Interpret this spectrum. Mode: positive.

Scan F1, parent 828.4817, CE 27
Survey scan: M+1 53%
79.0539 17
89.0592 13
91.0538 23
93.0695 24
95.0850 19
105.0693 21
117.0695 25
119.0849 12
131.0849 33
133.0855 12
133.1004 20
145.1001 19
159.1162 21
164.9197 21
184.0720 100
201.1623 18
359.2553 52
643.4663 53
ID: phosphatidylserine; PS 40:10; C46H70NO10P; [M+H]+. Only the total of carbons and double bonds is known. Elutes at 8.0 min.
Peaks:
79.0539: C6H7+
91.0538: C7H7+
93.0695: C7H9+
95.0850: C7H11+
105.0693: C8H9+
117.0695: C9H9+
119.0849: C9H11+
131.0849: C10H11+
133.1004: C10H13+
145.1001: C11H13+
159.1162: C12H15+
201.1623: C15H21+
359.2553: C23H35O3+

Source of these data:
Organism: Helicoverpa armigera
Mass spectrometer: Thermo Fusion Tribrid Orbitrap
Material: whole larvae
Time: late response (48 h)
Method: positive mode
Medium: artificial diet
Treatment: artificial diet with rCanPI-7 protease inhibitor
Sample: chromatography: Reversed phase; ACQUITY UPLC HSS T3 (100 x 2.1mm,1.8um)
Data set: Metabolic and Lipidomic Trade-offs in Helicoverpa armigera: Dynamics Under Plant Protease Inhibitor-Induced Stress
